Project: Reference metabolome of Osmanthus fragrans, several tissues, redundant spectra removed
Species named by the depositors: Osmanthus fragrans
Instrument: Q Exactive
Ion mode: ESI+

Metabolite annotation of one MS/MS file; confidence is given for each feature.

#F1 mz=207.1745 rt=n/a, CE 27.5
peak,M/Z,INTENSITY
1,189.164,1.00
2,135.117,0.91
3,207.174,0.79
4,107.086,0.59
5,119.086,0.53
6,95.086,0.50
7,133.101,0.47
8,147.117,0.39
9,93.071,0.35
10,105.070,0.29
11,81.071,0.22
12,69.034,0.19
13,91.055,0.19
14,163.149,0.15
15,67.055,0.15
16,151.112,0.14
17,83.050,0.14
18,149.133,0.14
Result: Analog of b-Caryophyllene oxide (C=C1CCC2OC2(C)CCC2C1CC2(C)C); mass difference -14.0157, -CH2. Likely C14H22O, observed as [M+H]+. Probably one CH2 fewer (demethylated form or lower homolog); the site is not known. Treat the relationship as a lead only.
Annotated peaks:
  207.174 C14H23O+ (precursor)
  189.164 C14H21+ loss of H2O
  163.149 C12H19+ loss of C2H4O
  151.112 C10H15O+ loss of C4H8
  149.133 C11H17+ loss of C3H6O
  147.117 C11H15+ loss of C3H8O
  135.117 C10H15+ loss of C4H8O
  133.101 C10H13+ loss of C4H10O
  119.086 C9H11+ loss of C5H12O
  107.086 C8H11+
  105.070 C8H9+
  95.086 C7H11+
  93.071 C7H9+
  91.055 C7H7+
  83.050 C5H7O+
  81.071 C6H9+
  69.034 C4H5O+
  67.055 C5H7+

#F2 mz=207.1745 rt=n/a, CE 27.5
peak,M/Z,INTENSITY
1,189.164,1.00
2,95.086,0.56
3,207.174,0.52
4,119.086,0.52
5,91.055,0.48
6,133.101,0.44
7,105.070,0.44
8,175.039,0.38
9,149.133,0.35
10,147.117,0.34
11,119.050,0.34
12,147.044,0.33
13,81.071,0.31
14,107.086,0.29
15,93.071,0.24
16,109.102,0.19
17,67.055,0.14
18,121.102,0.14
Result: The ion is C14H23O+. Confidence 1.00.
Annotated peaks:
  207.174 C14H23O+ (precursor)
  189.164 C14H21+ loss of H2O
  149.133 C11H17+ loss of C3H6O
  147.117 C11H15+ loss of C3H8O
  133.101 C10H13+ loss of C4H10O
  121.102 C9H13+ loss of C5H10O
  119.086 C9H11+ loss of C5H12O
  109.102 C8H13+ loss of C6H10O
  107.086 C8H11+
  105.070 C8H9+
  95.086 C7H11+
  93.071 C7H9+
  91.055 C7H7+
  81.071 C6H9+
  67.055 C5H7+
Possible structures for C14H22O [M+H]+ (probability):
  alpha-Irone, CC(=O)C=CC1C(C)=CCC(C)C1(C)C: 0.10
  other: 0.90

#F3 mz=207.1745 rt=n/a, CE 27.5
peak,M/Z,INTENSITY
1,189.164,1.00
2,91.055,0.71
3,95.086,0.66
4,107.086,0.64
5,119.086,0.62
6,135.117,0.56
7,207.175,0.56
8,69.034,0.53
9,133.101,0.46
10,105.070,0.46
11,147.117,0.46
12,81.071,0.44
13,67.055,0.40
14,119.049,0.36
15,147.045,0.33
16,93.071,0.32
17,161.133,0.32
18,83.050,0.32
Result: Ion C14H23O+, likely [M+H]+ of C14H22O; structure open. Confidence 0.92.
Annotated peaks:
  207.175 C14H23O+ (precursor)
  189.164 C14H21+ loss of H2O
  161.133 C12H17+ loss of C2H6O
  147.117 C11H15+ loss of C3H8O
  135.117 C10H15+ loss of C4H8O
  133.101 C10H13+ loss of C4H10O
  119.086 C9H11+ loss of C5H12O
  107.086 C8H11+
  105.070 C8H9+
  95.086 C7H11+
  93.071 C7H9+
  91.055 C7H7+
  83.050 C5H7O+
  81.071 C6H9+
  69.034 C4H5O+
  67.055 C5H7+

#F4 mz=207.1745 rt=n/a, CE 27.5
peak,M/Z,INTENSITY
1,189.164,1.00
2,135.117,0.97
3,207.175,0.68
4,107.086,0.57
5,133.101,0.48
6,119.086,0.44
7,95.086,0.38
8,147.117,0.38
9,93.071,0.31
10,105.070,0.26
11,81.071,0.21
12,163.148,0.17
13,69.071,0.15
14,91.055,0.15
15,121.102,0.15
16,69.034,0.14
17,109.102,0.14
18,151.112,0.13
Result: The ion is C14H23O+. Confidence 1.00.
Annotated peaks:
  207.175 C14H23O+ (precursor)
  189.164 C14H21+ loss of H2O
  163.148 C12H19+ loss of C2H4O
  151.112 C10H15O+ loss of C4H8
  147.117 C11H15+ loss of C3H8O
  135.117 C10H15+ loss of C4H8O
  133.101 C10H13+ loss of C4H10O
  121.102 C9H13+ loss of C5H10O
  119.086 C9H11+ loss of C5H12O
  109.102 C8H13+ loss of C6H10O
  107.086 C8H11+
  105.070 C8H9+
  95.086 C7H11+
  93.071 C7H9+
  91.055 C7H7+
  81.071 C6H9+
  69.071 C5H9+
  69.034 C4H5O+

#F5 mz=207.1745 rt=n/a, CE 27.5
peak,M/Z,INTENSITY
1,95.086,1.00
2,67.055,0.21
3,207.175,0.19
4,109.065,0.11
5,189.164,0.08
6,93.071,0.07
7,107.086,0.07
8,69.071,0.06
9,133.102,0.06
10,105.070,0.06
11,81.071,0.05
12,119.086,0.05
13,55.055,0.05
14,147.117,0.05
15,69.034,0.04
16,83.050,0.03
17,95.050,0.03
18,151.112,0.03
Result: The ion is C14H23O+. Confidence 1.00.
Annotated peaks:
  207.175 C14H23O+ (precursor)
  189.164 C14H21+ loss of H2O
  147.117 C11H15+ loss of C3H8O
  133.102 C10H13+ loss of C4H10O
  119.086 C9H11+ loss of C5H12O
  109.065 C7H9O+ loss of C7H14
  107.086 C8H11+
  105.070 C8H9+
  95.086 C7H11+
  93.071 C7H9+
  81.071 C6H9+
  69.071 C5H9+
  69.034 C4H5O+
  67.055 C5H7+
  55.055 C4H7+

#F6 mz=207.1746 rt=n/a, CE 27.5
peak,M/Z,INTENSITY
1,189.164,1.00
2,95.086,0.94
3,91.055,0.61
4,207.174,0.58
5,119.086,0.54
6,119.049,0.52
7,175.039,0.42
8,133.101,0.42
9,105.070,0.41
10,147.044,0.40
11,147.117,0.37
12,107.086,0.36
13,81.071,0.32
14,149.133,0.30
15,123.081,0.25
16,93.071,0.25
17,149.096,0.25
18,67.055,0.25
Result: The ion is C14H23O+. Confidence 1.00.
Annotated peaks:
  207.174 C14H23O+ (precursor)
  189.164 C14H21+ loss of H2O
  149.133 C11H17+ loss of C3H6O
  149.096 C10H13O+ loss of C4H10
  147.117 C11H15+ loss of C3H8O
  133.101 C10H13+ loss of C4H10O
  123.081 C8H11O+ loss of C6H12
  119.086 C9H11+ loss of C5H12O
  107.086 C8H11+
  105.070 C8H9+
  95.086 C7H11+
  93.071 C7H9+
  91.055 C7H7+
  81.071 C6H9+
  67.055 C5H7+

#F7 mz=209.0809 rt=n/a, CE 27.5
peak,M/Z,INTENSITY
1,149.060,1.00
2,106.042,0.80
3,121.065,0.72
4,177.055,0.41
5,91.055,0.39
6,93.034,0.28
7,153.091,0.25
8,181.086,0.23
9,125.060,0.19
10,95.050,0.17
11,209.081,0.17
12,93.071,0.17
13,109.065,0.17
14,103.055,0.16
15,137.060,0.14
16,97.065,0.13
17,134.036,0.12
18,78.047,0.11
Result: The ion is C11H13O4+. Confidence 1.00.
Annotated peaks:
  209.081 C11H13O4+ (precursor)
  181.086 C10H13O3+ loss of CO
  177.055 C10H9O3+ loss of CH4O
  153.091 C9H13O2+ loss of C2O2
  149.060 C9H9O2+ loss of C2H4O2
  137.060 C8H9O2+ loss of C3H4O2
  134.036 C8H6O2+•
  125.060 C7H9O2+ loss of C4H4O2
  121.065 C8H9O+ loss of C3H4O3
  109.065 C7H9O+
  106.042 C7H6O+•
  103.055 C8H7+
  97.065 C6H9O+
  95.050 C6H7O+
  93.071 C7H9+
  93.034 C6H5O+
  91.055 C7H7+
  78.047 C6H6+•

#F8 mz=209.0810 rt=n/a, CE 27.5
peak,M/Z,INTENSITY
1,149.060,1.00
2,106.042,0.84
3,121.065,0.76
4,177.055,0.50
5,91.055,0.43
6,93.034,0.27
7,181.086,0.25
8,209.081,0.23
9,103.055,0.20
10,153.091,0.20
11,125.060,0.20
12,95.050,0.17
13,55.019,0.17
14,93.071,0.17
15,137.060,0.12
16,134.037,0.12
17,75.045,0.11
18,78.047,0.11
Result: The ion is C11H13O4+. Confidence 1.00.
Annotated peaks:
  209.081 C11H13O4+ (precursor)
  181.086 C10H13O3+ loss of CO
  177.055 C10H9O3+ loss of CH4O
  153.091 C9H13O2+ loss of C2O2
  149.060 C9H9O2+ loss of C2H4O2
  137.060 C8H9O2+ loss of C3H4O2
  134.037 C8H6O2+•
  125.060 C7H9O2+ loss of C4H4O2
  121.065 C8H9O+ loss of C3H4O3
  106.042 C7H6O+•
  103.055 C8H7+
  95.050 C6H7O+
  93.071 C7H9+
  93.034 C6H5O+
  91.055 C7H7+
  78.047 C6H6+•
  75.045 C3H7O2+
  55.019 C3H3O+

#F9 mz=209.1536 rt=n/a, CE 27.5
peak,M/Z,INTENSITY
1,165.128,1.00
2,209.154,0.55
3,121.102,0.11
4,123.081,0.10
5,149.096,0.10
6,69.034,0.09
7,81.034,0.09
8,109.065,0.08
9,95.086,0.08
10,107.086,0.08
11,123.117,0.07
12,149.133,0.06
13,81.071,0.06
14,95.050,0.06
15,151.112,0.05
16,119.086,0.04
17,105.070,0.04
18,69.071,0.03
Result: The ion is C13H21O2+. Confidence 1.00.
Annotated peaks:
  209.154 C13H21O2+ (precursor)
  165.128 C11H17O+ loss of C2H4O
  151.112 C10H15O+ loss of C3H6O
  149.133 C11H17+ loss of C2H4O2
  149.096 C10H13O+ loss of C3H8O
  123.117 C9H15+ loss of C4H6O2
  123.081 C8H11O+ loss of C5H10O
  121.102 C9H13+ loss of C4H8O2
  119.086 C9H11+ loss of C4H10O2
  109.065 C7H9O+
  107.086 C8H11+
  95.086 C7H11+
  95.050 C6H7O+
  81.071 C6H9+
  81.034 C5H5O+
  69.034 C4H5O+

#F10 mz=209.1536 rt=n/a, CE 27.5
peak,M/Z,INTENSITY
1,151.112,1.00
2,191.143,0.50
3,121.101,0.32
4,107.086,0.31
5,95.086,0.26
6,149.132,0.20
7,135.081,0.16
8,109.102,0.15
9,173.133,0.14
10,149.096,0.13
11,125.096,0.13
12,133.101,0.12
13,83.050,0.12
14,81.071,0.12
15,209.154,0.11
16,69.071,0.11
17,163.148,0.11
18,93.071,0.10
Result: The ion is C13H21O2+. Confidence 1.00.
Annotated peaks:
  209.154 C13H21O2+ (precursor)
  191.143 C13H19O+ loss of H2O
  173.133 C13H17+ loss of 2 H2O
  163.148 C12H19+ loss of CH2O2
  151.112 C10H15O+ loss of C3H6O
  149.132 C11H17+ loss of C2H4O2
  149.096 C10H13O+ loss of C3H8O
  135.081 C9H11O+ loss of C4H10O
  133.101 C10H13+ loss of C3H8O2
  125.096 C8H13O+ loss of C5H8O
  121.101 C9H13+ loss of C4H8O2
  109.102 C8H13+
  107.086 C8H11+
  95.086 C7H11+
  93.071 C7H9+
  83.050 C5H7O+
  81.071 C6H9+
  69.071 C5H9+

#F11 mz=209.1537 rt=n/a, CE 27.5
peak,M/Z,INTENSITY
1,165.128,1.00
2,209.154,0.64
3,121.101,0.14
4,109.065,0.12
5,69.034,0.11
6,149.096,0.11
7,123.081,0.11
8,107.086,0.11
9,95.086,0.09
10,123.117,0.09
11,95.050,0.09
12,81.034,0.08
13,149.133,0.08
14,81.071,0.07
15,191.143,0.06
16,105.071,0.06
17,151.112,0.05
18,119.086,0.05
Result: The ion is C13H21O2+. Confidence 1.00.
Annotated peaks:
  209.154 C13H21O2+ (precursor)
  191.143 C13H19O+ loss of H2O
  165.128 C11H17O+ loss of C2H4O
  151.112 C10H15O+ loss of C3H6O
  149.133 C11H17+ loss of C2H4O2
  149.096 C10H13O+ loss of C3H8O
  123.117 C9H15+ loss of C4H6O2
  123.081 C8H11O+ loss of C5H10O
  121.101 C9H13+ loss of C4H8O2
  119.086 C9H11+ loss of C4H10O2
  109.065 C7H9O+
  107.086 C8H11+
  105.071 C8H9+
  95.086 C7H11+
  95.050 C6H7O+
  81.071 C6H9+
  81.034 C5H5O+
  69.034 C4H5O+

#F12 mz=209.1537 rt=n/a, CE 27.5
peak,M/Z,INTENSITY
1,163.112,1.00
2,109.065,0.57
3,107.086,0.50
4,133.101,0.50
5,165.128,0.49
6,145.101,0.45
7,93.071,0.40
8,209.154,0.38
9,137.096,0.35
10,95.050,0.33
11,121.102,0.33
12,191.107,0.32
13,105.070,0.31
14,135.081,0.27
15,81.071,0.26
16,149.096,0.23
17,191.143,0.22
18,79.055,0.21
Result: The ion is C13H21O2+. Confidence 1.00.
Annotated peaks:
  209.154 C13H21O2+ (precursor)
  191.143 C13H19O+ loss of H2O
  165.128 C11H17O+ loss of C2H4O
  163.112 C11H15O+ loss of C2H6O
  149.096 C10H13O+ loss of C3H8O
  145.101 C11H13+ loss of C2H8O2
  137.096 C9H13O+ loss of C4H8O
  135.081 C9H11O+ loss of C4H10O
  133.101 C10H13+ loss of C3H8O2
  121.102 C9H13+ loss of C4H8O2
  109.065 C7H9O+
  107.086 C8H11+
  105.070 C8H9+
  95.050 C6H7O+
  93.071 C7H9+
  81.071 C6H9+
  79.055 C6H7+

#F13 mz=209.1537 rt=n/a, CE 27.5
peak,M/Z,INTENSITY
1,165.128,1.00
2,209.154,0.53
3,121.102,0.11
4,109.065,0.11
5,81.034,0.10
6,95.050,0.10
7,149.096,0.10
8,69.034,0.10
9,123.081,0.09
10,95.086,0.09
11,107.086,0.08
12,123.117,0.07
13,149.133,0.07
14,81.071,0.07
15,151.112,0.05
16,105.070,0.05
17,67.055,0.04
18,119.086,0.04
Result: The ion is C13H21O2+. Confidence 1.00.
Annotated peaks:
  209.154 C13H21O2+ (precursor)
  165.128 C11H17O+ loss of C2H4O
  151.112 C10H15O+ loss of C3H6O
  149.133 C11H17+ loss of C2H4O2
  149.096 C10H13O+ loss of C3H8O
  123.117 C9H15+ loss of C4H6O2
  123.081 C8H11O+ loss of C5H10O
  121.102 C9H13+ loss of C4H8O2
  109.065 C7H9O+
  107.086 C8H11+
  105.070 C8H9+
  95.086 C7H11+
  95.050 C6H7O+
  81.071 C6H9+
  81.034 C5H5O+
  69.034 C4H5O+
  67.055 C5H7+

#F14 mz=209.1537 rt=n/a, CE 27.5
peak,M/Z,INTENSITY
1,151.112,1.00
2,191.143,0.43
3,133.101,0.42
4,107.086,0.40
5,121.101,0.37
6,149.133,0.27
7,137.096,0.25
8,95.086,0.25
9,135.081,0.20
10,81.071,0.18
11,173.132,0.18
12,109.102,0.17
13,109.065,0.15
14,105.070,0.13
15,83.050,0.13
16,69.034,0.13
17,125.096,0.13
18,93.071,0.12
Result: The ion is C13H21O2+. Confidence 1.00.
Annotated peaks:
  191.143 C13H19O+ loss of H2O
  173.132 C13H17+ loss of 2 H2O
  151.112 C10H15O+ loss of C3H6O
  149.133 C11H17+ loss of C2H4O2
  137.096 C9H13O+ loss of C4H8O
  135.081 C9H11O+ loss of C4H10O
  133.101 C10H13+ loss of C3H8O2
  125.096 C8H13O+ loss of C5H8O
  121.101 C9H13+ loss of C4H8O2
  109.102 C8H13+
  109.065 C7H9O+
  107.086 C8H11+
  105.070 C8H9+
  95.086 C7H11+
  93.071 C7H9+
  83.050 C5H7O+
  81.071 C6H9+
  69.034 C4H5O+

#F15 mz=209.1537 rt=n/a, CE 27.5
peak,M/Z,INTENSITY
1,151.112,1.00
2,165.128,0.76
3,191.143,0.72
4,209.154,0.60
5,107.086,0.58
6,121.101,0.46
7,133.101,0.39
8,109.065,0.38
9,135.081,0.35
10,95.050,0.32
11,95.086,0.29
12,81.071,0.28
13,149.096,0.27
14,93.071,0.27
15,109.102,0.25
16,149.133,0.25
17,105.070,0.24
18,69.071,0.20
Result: The ion is C13H21O2+. Confidence 1.00.
Annotated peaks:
  209.154 C13H21O2+ (precursor)
  191.143 C13H19O+ loss of H2O
  165.128 C11H17O+ loss of C2H4O
  151.112 C10H15O+ loss of C3H6O
  149.133 C11H17+ loss of C2H4O2
  149.096 C10H13O+ loss of C3H8O
  135.081 C9H11O+ loss of C4H10O
  133.101 C10H13+ loss of C3H8O2
  121.101 C9H13+ loss of C4H8O2
  109.102 C8H13+
  109.065 C7H9O+
  107.086 C8H11+
  105.070 C8H9+
  95.086 C7H11+
  95.050 C6H7O+
  93.071 C7H9+
  81.071 C6H9+
  69.071 C5H9+

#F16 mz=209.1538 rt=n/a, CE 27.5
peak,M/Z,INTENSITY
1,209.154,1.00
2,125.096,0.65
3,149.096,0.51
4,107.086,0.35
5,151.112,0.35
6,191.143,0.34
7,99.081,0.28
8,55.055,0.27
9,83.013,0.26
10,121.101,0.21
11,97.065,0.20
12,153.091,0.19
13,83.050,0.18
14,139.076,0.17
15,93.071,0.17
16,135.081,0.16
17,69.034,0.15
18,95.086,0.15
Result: The ion is C13H21O2+. Confidence 1.00.
Annotated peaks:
  209.154 C13H21O2+ (precursor)
  191.143 C13H19O+ loss of H2O
  153.091 C9H13O2+ loss of C4H8
  151.112 C10H15O+ loss of C3H6O
  149.096 C10H13O+ loss of C3H8O
  139.076 C8H11O2+ loss of C5H10
  135.081 C9H11O+ loss of C4H10O
  125.096 C8H13O+ loss of C5H8O
  121.101 C9H13+ loss of C4H8O2
  107.086 C8H11+
  99.081 C6H11O+
  97.065 C6H9O+
  95.086 C7H11+
  93.071 C7H9+
  83.050 C5H7O+
  83.013 C4H3O2+
  69.034 C4H5O+
  55.055 C4H7+

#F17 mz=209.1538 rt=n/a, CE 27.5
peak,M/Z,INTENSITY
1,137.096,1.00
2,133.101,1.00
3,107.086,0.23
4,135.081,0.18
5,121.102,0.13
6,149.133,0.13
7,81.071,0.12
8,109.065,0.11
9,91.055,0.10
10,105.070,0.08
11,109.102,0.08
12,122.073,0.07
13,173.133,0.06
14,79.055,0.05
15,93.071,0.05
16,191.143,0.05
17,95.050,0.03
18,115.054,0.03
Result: The ion is C13H21O2+. Confidence 1.00.
Annotated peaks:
  191.143 C13H19O+ loss of H2O
  173.133 C13H17+ loss of 2 H2O
  149.133 C11H17+ loss of C2H4O2
  137.096 C9H13O+ loss of C4H8O
  135.081 C9H11O+ loss of C4H10O
  133.101 C10H13+ loss of C3H8O2
  121.102 C9H13+ loss of C4H8O2
  109.102 C8H13+
  109.065 C7H9O+
  107.086 C8H11+
  105.070 C8H9+
  93.071 C7H9+
  91.055 C7H7+
  81.071 C6H9+
  79.055 C6H7+
Possible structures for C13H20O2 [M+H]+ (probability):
  CC1=CC(=O)CC(C)(C)C1C=CC(C)O: 0.35
  other: 0.65

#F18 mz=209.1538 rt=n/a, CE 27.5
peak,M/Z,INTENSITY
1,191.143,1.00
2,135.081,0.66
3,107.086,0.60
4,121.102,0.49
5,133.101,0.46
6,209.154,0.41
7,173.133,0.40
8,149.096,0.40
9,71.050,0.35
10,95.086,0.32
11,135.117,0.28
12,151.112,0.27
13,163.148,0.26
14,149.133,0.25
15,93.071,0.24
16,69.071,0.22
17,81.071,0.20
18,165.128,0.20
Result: The ion is C13H21O2+. Confidence 1.00.
Annotated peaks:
  209.154 C13H21O2+ (precursor)
  191.143 C13H19O+ loss of H2O
  173.133 C13H17+ loss of 2 H2O
  165.128 C11H17O+ loss of C2H4O
  163.148 C12H19+ loss of CH2O2
  151.112 C10H15O+ loss of C3H6O
  149.133 C11H17+ loss of C2H4O2
  149.096 C10H13O+ loss of C3H8O
  135.117 C10H15+ loss of C3H6O2
  135.081 C9H11O+ loss of C4H10O
  133.101 C10H13+ loss of C3H8O2
  121.102 C9H13+ loss of C4H8O2
  107.086 C8H11+
  95.086 C7H11+
  93.071 C7H9+
  81.071 C6H9+
  71.050 C4H7O+
  69.071 C5H9+

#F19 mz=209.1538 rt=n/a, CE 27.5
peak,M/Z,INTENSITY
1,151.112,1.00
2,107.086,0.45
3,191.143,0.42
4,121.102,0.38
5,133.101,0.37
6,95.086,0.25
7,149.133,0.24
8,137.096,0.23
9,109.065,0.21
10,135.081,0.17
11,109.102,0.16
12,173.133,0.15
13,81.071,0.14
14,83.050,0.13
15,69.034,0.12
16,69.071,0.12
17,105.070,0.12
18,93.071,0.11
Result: The ion is C13H21O2+. Confidence 1.00.
Annotated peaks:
  191.143 C13H19O+ loss of H2O
  173.133 C13H17+ loss of 2 H2O
  151.112 C10H15O+ loss of C3H6O
  149.133 C11H17+ loss of C2H4O2
  137.096 C9H13O+ loss of C4H8O
  135.081 C9H11O+ loss of C4H10O
  133.101 C10H13+ loss of C3H8O2
  121.102 C9H13+ loss of C4H8O2
  109.102 C8H13+
  109.065 C7H9O+
  107.086 C8H11+
  105.070 C8H9+
  95.086 C7H11+
  93.071 C7H9+
  83.050 C5H7O+
  81.071 C6H9+
  69.071 C5H9+
  69.034 C4H5O+

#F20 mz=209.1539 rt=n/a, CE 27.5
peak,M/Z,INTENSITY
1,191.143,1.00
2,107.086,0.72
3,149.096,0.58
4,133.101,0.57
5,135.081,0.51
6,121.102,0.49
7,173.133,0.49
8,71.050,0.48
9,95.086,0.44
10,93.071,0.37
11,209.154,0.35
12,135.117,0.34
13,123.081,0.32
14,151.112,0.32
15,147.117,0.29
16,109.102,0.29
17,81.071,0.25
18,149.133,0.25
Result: The ion is C13H21O2+. Confidence 1.00.
Annotated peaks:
  209.154 C13H21O2+ (precursor)
  191.143 C13H19O+ loss of H2O
  173.133 C13H17+ loss of 2 H2O
  151.112 C10H15O+ loss of C3H6O
  149.133 C11H17+ loss of C2H4O2
  149.096 C10H13O+ loss of C3H8O
  147.117 C11H15+ loss of C2H6O2
  135.117 C10H15+ loss of C3H6O2
  135.081 C9H11O+ loss of C4H10O
  133.101 C10H13+ loss of C3H8O2
  123.081 C8H11O+ loss of C5H10O
  121.102 C9H13+ loss of C4H8O2
  109.102 C8H13+
  107.086 C8H11+
  95.086 C7H11+
  93.071 C7H9+
  81.071 C6H9+
  71.050 C4H7O+

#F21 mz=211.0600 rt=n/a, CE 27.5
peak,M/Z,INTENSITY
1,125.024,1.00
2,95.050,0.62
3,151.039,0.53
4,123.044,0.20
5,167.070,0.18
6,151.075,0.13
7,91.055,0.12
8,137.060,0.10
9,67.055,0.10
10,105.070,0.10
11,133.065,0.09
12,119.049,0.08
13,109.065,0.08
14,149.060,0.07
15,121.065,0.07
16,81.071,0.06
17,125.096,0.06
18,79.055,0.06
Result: The ion is C10H11O5+. Confidence 1.00.
Annotated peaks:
  167.070 C9H11O3+ loss of CO2
  151.039 C8H7O3+ loss of C2H4O2
  149.060 C9H9O2+ loss of CH2O3
  137.060 C8H9O2+ loss of C2H2O3
  133.065 C9H9O+ loss of CH2O4
  125.024 C6H5O3+ loss of C4H6O2
  123.044 C7H7O2+ loss of C3H4O3
  121.065 C8H9O+ loss of C2H2O4
  119.049 C8H7O+ loss of C2H4O4
  109.065 C7H9O+
  105.070 C8H9+
  95.050 C6H7O+
  91.055 C7H7+
  81.071 C6H9+
  79.055 C6H7+
  67.055 C5H7+

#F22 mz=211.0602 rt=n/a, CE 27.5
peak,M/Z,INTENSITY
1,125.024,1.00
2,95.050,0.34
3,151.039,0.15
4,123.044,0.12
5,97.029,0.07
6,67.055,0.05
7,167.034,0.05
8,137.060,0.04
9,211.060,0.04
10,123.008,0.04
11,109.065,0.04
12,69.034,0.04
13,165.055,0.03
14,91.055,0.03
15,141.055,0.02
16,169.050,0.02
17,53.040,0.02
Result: The ion is C10H11O5+. Confidence 1.00.
Annotated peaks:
  211.060 C10H11O5+ (precursor)
  167.034 C8H7O4+ loss of C2H4O
  151.039 C8H7O3+ loss of C2H4O2
  137.060 C8H9O2+ loss of C2H2O3
  125.024 C6H5O3+ loss of C4H6O2
  123.044 C7H7O2+ loss of C3H4O3
  97.029 C5H5O2+
  95.050 C6H7O+
  67.055 C5H7+

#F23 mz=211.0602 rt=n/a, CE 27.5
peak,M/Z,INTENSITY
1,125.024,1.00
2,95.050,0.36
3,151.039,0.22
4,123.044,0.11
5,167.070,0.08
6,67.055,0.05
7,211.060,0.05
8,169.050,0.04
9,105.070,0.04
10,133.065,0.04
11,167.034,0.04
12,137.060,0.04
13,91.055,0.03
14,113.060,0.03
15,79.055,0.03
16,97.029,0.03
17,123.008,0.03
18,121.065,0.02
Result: The ion is C10H11O5+. Confidence 1.00.
Annotated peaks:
  211.060 C10H11O5+ (precursor)
  169.050 C8H9O4+ loss of C2H2O
  167.070 C9H11O3+ loss of CO2
  151.039 C8H7O3+ loss of C2H4O2
  125.024 C6H5O3+ loss of C4H6O2
  123.044 C7H7O2+ loss of C3H4O3
  95.050 C6H7O+
  67.055 C5H7+

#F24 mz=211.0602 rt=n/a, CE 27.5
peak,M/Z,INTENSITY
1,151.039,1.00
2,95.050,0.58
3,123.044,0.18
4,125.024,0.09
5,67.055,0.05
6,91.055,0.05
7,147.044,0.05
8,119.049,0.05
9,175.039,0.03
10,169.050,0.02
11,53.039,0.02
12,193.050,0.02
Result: The ion is C10H11O5+. Confidence 1.00.
Annotated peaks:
  151.039 C8H7O3+ loss of C2H4O2
  147.044 C9H7O2+ loss of CH2O2 + H2O
  125.024 C6H5O3+ loss of C4H6O2
  123.044 C7H7O2+ loss of C3H4O3
  119.049 C8H7O+ loss of C2H4O4
  95.050 C6H7O+
  91.055 C7H7+
  67.055 C5H7+

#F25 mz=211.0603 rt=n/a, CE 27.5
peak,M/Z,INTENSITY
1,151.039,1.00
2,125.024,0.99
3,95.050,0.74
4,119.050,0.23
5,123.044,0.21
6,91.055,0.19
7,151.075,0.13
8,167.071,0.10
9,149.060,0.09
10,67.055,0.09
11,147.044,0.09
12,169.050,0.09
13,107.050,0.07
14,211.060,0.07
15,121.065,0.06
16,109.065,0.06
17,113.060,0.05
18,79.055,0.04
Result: The ion is C10H11O5+. Confidence 1.00.
Annotated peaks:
  211.060 C10H11O5+ (precursor)
  169.050 C8H9O4+ loss of C2H2O
  167.071 C9H11O3+ loss of CO2
  151.039 C8H7O3+ loss of C2H4O2
  149.060 C9H9O2+ loss of CH2O3
  147.044 C9H7O2+ loss of CH2O2 + H2O
  125.024 C6H5O3+ loss of C4H6O2
  123.044 C7H7O2+ loss of C3H4O3
  121.065 C8H9O+ loss of C2H2O4
  119.050 C8H7O+ loss of C2H4O4
  113.060 C6H9O2+ loss of C4H2O3
  109.065 C7H9O+
  107.050 C7H7O+
  95.050 C6H7O+
  91.055 C7H7+
  79.055 C6H7+
  67.055 C5H7+

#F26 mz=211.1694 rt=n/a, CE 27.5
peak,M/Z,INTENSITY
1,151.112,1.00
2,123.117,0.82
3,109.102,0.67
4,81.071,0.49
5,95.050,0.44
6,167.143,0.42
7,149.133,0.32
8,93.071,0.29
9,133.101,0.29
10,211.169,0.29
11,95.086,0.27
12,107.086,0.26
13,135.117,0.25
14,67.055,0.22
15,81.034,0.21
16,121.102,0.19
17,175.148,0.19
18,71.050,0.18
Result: Ion C13H23O2+, likely [M+H]+ of C13H22O2; structure open. Confidence 0.94.
Annotated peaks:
  211.169 C13H23O2+ (precursor)
  175.148 C13H19+ loss of 2 H2O
  167.143 C11H19O+ loss of C2H4O
  151.112 C10H15O+ loss of C3H8O
  149.133 C11H17+ loss of C2H6O2
  135.117 C10H15+ loss of C3H8O2
  133.101 C10H13+ loss of C3H10O2
  123.117 C9H15+ loss of C4H8O2
  121.102 C9H13+ loss of C4H10O2
  109.102 C8H13+
  107.086 C8H11+
  95.086 C7H11+
  95.050 C6H7O+
  93.071 C7H9+
  81.071 C6H9+
  81.034 C5H5O+
  71.050 C4H7O+
  67.055 C5H7+

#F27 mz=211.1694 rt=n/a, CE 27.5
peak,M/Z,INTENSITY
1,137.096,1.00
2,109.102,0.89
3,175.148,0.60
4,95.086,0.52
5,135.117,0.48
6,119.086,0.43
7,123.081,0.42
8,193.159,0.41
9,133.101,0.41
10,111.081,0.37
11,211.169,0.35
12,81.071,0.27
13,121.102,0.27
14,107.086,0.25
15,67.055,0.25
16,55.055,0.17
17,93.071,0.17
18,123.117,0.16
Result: The ion is C13H23O2+. Confidence 1.00.
Annotated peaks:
  211.169 C13H23O2+ (precursor)
  193.159 C13H21O+ loss of H2O
  175.148 C13H19+ loss of 2 H2O
  137.096 C9H13O+ loss of C4H10O
  135.117 C10H15+ loss of C3H8O2
  133.101 C10H13+ loss of C3H10O2
  123.117 C9H15+ loss of C4H8O2
  123.081 C8H11O+ loss of C5H12O
  121.102 C9H13+ loss of C4H10O2
  111.081 C7H11O+
  109.102 C8H13+
  107.086 C8H11+
  95.086 C7H11+
  93.071 C7H9+
  81.071 C6H9+
  67.055 C5H7+
  55.055 C4H7+

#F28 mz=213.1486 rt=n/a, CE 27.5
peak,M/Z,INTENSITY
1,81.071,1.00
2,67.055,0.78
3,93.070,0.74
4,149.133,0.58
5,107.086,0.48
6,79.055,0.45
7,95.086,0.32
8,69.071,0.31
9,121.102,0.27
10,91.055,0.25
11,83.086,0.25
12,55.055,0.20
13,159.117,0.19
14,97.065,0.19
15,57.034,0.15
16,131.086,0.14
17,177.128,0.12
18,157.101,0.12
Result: The ion is C12H21O3+. Confidence 1.00.
Annotated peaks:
  177.128 C12H17O+ loss of 2 H2O
  159.117 C12H15+ loss of 3 H2O
  149.133 C11H17+ loss of CH2O2 + H2O
  131.086 C10H11+ loss of C2H10O3
  121.102 C9H13+ loss of C3H8O3
  107.086 C8H11+
  97.065 C6H9O+
  95.086 C7H11+
  93.070 C7H9+
  91.055 C7H7+
  83.086 C6H11+
  81.071 C6H9+
  79.055 C6H7+
  69.071 C5H9+
  67.055 C5H7+
  57.034 C3H5O+
  55.055 C4H7+
Possible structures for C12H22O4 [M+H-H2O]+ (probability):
  Dodecanedioic acid, O=C(O)CCCCCCCCCCC(=O)O: 0.13
  other: 0.87

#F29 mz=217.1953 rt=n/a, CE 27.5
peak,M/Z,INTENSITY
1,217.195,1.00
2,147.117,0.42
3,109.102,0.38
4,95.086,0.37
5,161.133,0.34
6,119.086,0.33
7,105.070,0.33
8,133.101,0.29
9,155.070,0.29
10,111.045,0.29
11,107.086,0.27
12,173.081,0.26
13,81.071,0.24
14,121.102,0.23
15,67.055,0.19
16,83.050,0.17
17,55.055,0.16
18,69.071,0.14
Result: The ion is C16H25+. Confidence 1.00.
Annotated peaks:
  217.195 C16H25+ (precursor)
  161.133 C12H17+ loss of C4H8
  147.117 C11H15+ loss of C5H10
  133.101 C10H13+ loss of C6H12
  121.102 C9H13+ loss of C7H12
  119.086 C9H11+ loss of C7H14
  109.102 C8H13+
  107.086 C8H11+
  105.070 C8H9+
  95.086 C7H11+
  81.071 C6H9+
  69.071 C5H9+
  67.055 C5H7+
  55.055 C4H7+
